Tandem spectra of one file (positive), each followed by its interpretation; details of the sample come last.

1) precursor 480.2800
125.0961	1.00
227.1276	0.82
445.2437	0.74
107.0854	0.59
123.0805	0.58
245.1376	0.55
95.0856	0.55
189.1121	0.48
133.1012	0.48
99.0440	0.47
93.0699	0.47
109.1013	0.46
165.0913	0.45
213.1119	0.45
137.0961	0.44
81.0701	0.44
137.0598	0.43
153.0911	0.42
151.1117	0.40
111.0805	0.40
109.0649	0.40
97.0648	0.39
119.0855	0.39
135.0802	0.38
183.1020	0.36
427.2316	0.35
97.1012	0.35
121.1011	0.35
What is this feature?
C22H42NO10+; most likely C22H38O10 as [M+NH4]+. No structure assigned. Confidence 0.97. tR 2.9 min.
Fragment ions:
445.2437 = C22H37O9+ loss of H2O + NH3
427.2316 = C22H35O8+ loss of 2 H2O + NH3
245.1376 = C12H21O5+
227.1276 = C12H19O4+
213.1119 = C11H17O4+
189.1121 = C9H17O4+
183.1020 = C10H15O3+
165.0913 = C10H13O2+
153.0911 = C9H13O2+
151.1117 = C10H15O+
137.0961 = C9H13O+
137.0598 = C8H9O2+
135.0802 = C9H11O+
133.1012 = C10H13+
119.0855 = C9H11+
111.0805 = C7H11O+
109.1013 = C8H13+
109.0649 = C7H9O+
107.0854 = C8H11+
99.0440 = C5H7O2+
97.1012 = C7H13+
97.0648 = C6H9O+
95.0856 = C7H11+
93.0699 = C7H9+
81.0701 = C6H9+

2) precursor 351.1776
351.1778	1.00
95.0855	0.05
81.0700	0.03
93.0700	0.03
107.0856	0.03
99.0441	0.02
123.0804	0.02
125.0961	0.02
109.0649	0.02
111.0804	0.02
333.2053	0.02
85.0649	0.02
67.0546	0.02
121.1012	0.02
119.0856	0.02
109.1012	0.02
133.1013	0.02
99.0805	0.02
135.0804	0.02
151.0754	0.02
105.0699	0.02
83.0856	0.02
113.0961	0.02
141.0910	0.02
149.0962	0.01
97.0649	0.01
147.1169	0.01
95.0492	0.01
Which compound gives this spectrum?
C17H28NaO6+; most likely C17H28O6 as [M+Na]+. No structure assigned. Another ion of the same compound would help confirm this. Confidence 0.74. tR 3.1 min.
Fragment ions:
351.1778 = C17H28NaO6+ (precursor)
151.0754 = C9H11O2+
149.0962 = C10H13O+
147.1169 = C11H15+
141.0910 = C8H13O2+
135.0804 = C9H11O+
133.1013 = C10H13+
119.0856 = C9H11+
113.0961 = C7H13O+
111.0804 = C7H11O+
109.1012 = C8H13+
109.0649 = C7H9O+
107.0856 = C8H11+
105.0699 = C8H9+
99.0805 = C6H11O+
99.0441 = C5H7O2+
97.0649 = C6H9O+
95.0855 = C7H11+
95.0492 = C6H7O+
93.0700 = C7H9+
85.0649 = C5H9O+
83.0856 = C6H11+
81.0700 = C6H9+
67.0546 = C5H7+

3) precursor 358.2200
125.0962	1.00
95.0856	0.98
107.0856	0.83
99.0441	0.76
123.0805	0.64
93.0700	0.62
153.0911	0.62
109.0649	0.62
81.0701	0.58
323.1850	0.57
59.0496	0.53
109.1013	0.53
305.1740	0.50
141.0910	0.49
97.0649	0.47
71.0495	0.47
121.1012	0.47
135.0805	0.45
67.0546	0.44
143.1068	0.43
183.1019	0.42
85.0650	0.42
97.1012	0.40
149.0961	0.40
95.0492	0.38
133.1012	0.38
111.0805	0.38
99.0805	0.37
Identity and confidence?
C18H32NO6+; most likely C18H28O6 as [M+NH4]+. No structure assigned. Confidence 0.95. tR 2.9 min.
Fragment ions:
323.1850 = C18H27O5+ loss of H2O + NH3
305.1740 = C18H25O4+ loss of 2 H2O + NH3
183.1019 = C10H15O3+ loss of C8H17NO3
153.0911 = C9H13O2+
149.0961 = C10H13O+
143.1068 = C8H15O2+
141.0910 = C8H13O2+
135.0805 = C9H11O+
133.1012 = C10H13+
111.0805 = C7H11O+
109.1013 = C8H13+
109.0649 = C7H9O+
107.0856 = C8H11+
99.0805 = C6H11O+
99.0441 = C5H7O2+
97.1012 = C7H13+
97.0649 = C6H9O+
95.0856 = C7H11+
95.0492 = C6H7O+
93.0700 = C7H9+
85.0650 = C5H9O+
81.0701 = C6H9+
71.0495 = C4H7O+
67.0546 = C5H7+
59.0496 = C3H7O+

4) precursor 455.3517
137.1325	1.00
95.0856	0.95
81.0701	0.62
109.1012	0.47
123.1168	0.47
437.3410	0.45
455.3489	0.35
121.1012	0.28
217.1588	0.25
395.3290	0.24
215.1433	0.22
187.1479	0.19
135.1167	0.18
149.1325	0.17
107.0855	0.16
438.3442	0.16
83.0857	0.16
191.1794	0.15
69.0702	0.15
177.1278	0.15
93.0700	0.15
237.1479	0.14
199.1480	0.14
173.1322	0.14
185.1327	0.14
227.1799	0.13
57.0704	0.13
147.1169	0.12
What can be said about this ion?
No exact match. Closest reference: Platanic acid, CC(=O)C1CCC2(C(=O)O)CCC3(C)C(CCC4C5(C)CCC(O)C(C)(C)C5CCC43C)C12 ([M+H-H2O]+ 441.3363), shifted by +14.0157 (+CH2). Ion formula C30H47O3+. Reads as one more CH2 (methylated form or homolog). The formula is firmer than the structure. tR 5.4 min.
Fragment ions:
455.3489 = C30H47O3+ (precursor)
437.3410 = C30H45O2+ loss of H2O
395.3290 = C28H43O+ loss of C2H4O2
227.1799 = C17H23+
217.1588 = C15H21O+
215.1433 = C15H19O+
199.1480 = C15H19+
191.1794 = C14H23+
187.1479 = C14H19+
185.1327 = C14H17+
177.1278 = C12H17O+
173.1322 = C13H17+
149.1325 = C11H17+
147.1169 = C11H15+
137.1325 = C10H17+
135.1167 = C10H15+
123.1168 = C9H15+
109.1012 = C8H13+
107.0855 = C8H11+
95.0856 = C7H11+
93.0700 = C7H9+
81.0701 = C6H9+

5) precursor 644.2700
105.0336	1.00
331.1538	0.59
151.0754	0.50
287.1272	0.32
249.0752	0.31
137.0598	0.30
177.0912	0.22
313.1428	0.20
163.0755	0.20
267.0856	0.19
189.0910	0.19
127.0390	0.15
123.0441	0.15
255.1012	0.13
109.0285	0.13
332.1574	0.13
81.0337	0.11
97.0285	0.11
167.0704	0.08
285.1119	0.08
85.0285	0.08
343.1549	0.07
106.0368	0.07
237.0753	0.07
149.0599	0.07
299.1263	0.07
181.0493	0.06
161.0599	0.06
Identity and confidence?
Ion formula C33H42NO12+; adduct and structure open. Confidence 0.99. tR 2.7 min.
Fragment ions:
343.1549 = C20H23O5+
331.1538 = C19H23O5+
313.1428 = C19H21O4+
299.1263 = C18H19O4+
287.1272 = C17H19O4+
285.1119 = C17H17O4+
267.0856 = C13H15O6+
255.1012 = C16H15O3+
249.0752 = C13H13O5+
237.0753 = C12H13O5+
189.0910 = C12H13O2+
181.0493 = C9H9O4+
177.0912 = C11H13O2+
167.0704 = C9H11O3+
163.0755 = C10H11O2+
161.0599 = C10H9O2+
151.0754 = C9H11O2+
149.0599 = C9H9O2+
137.0598 = C8H9O2+
127.0390 = C6H7O3+
123.0441 = C7H7O2+
109.0285 = C6H5O2+
105.0336 = C7H5O+
97.0285 = C5H5O2+
85.0285 = C4H5O2+
81.0337 = C5H5O+

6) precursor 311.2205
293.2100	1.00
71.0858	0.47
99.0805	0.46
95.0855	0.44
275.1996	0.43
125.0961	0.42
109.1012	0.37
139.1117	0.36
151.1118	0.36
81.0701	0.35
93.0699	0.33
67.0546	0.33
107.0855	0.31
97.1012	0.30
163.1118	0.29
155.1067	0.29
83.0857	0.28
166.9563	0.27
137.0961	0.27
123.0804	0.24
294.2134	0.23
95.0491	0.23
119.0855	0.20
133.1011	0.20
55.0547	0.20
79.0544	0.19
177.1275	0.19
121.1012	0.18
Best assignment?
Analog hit: FA 18:2;O | [M+H]+ | delta +13.9793 | +O -H2. That gives C18H30O4 ([M+H]+). The link is tentative. tR 3.2 min.
Fragment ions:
293.2100 = C18H29O3+ loss of H2O
275.1996 = C18H27O2+ loss of 2 H2O
177.1275 = C12H17O+ loss of C6H14O3
163.1118 = C11H15O+ loss of C7H16O3
151.1118 = C10H15O+ loss of C8H16O3
139.1117 = C9H15O+ loss of C9H16O3
137.0961 = C9H13O+ loss of C9H18O3
133.1011 = C10H13+ loss of C8H18O4
119.0855 = C9H11+ loss of C9H20O4
109.1012 = C8H13+
107.0855 = C8H11+
99.0805 = C6H11O+
97.1012 = C7H13+
95.0855 = C7H11+
95.0491 = C6H7O+
93.0699 = C7H9+
83.0857 = C6H11+
81.0701 = C6H9+
79.0544 = C6H7+
71.0858 = C5H11+
67.0546 = C5H7+
55.0547 = C4H7+

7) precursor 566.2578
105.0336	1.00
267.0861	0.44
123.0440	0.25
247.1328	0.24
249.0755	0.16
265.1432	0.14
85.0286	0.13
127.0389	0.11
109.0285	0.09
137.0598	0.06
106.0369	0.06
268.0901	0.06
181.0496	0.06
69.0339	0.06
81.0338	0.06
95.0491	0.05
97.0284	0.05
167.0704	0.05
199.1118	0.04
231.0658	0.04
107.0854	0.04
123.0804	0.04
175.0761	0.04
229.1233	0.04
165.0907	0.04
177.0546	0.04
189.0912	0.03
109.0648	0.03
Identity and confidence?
C28H40NO11+; most likely C28H36O11 as [M+NH4]+. No structure assigned. Confidence 0.98. tR 2.5 min.
Fragment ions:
267.0861 = C13H15O6+
265.1432 = C15H21O4+
249.0755 = C13H13O5+
247.1328 = C15H19O3+
181.0496 = C9H9O4+
167.0704 = C9H11O3+
137.0598 = C8H9O2+
127.0389 = C6H7O3+
123.0440 = C7H7O2+
109.0285 = C6H5O2+
105.0336 = C7H5O+
97.0284 = C5H5O2+
95.0491 = C6H7O+
85.0286 = C4H5O2+
81.0338 = C5H5O+
69.0339 = C4H5O+

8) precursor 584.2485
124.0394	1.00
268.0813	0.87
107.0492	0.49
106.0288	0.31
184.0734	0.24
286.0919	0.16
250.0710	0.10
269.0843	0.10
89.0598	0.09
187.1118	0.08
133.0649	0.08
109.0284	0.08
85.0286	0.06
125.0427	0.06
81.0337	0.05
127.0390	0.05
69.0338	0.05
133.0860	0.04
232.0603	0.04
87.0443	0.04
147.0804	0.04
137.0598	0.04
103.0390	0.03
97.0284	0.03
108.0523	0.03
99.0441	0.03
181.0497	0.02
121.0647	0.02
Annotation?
Ion formula C31H38NO10+; adduct and structure open. Confidence 0.98. tR 2.5 min.
Fragment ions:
286.0919 = C12H16NO7+
268.0813 = C12H14NO6+
250.0710 = C12H12NO5+
232.0603 = C12H10NO4+
187.1118 = C13H15O+
184.0734 = C9H12O4+•
133.0860 = C6H13O3+
133.0649 = C9H9O+
127.0390 = C6H7O3+
124.0394 = C6H6NO2+
109.0284 = C6H5O2+
107.0492 = C7H7O+
106.0288 = C6H4NO+
89.0598 = C4H9O2+
85.0286 = C4H5O2+
81.0337 = C5H5O+
69.0338 = C4H5O+

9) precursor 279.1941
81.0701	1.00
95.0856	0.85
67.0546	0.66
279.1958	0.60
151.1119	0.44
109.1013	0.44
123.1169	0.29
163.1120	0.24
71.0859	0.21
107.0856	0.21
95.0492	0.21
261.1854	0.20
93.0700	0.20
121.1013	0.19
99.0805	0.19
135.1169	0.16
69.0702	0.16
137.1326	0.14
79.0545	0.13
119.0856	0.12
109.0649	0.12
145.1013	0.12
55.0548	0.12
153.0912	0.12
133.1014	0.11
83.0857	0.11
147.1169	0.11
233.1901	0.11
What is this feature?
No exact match. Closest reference: FA 17:2;O ([M+H-H2O]+ 265.2162), shifted by +13.9793 (+O -H2). Ion formula C17H27O3+. Reads as CH2 oxidized to a carbonyl. The scaffold is a hypothesis. tR 3.4 min.
Fragment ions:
279.1958 = C17H27O3+ (precursor)
163.1120 = C11H15O+ loss of C6H12O2
151.1119 = C10H15O+ loss of C7H12O2
147.1169 = C11H15+ loss of C6H12O3
145.1013 = C11H13+ loss of C6H14O3
137.1326 = C10H17+ loss of C7H10O3
135.1169 = C10H15+ loss of C7H12O3
133.1014 = C10H13+ loss of C7H14O3
123.1169 = C9H15+ loss of C8H12O3
119.0856 = C9H11+ loss of C8H16O3
109.1013 = C8H13+ loss of C9H14O3
109.0649 = C7H9O+ loss of C10H18O2
107.0856 = C8H11+ loss of C9H16O3
99.0805 = C6H11O+ loss of C11H16O2
95.0856 = C7H11+ loss of C10H16O3
95.0492 = C6H7O+ loss of C11H20O2
93.0700 = C7H9+ loss of C10H18O3
83.0857 = C6H11+ loss of C11H16O3
81.0701 = C6H9+ loss of C11H18O3
79.0545 = C6H7+
71.0859 = C5H11+
69.0702 = C5H9+
67.0546 = C5H7+
55.0548 = C4H7+

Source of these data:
Source: Homo sapiens
Instrument: Q Exactive
Extract: ethanol-water (9:1)
Time: day 8
Method: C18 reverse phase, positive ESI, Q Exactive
Material: arm skin swab
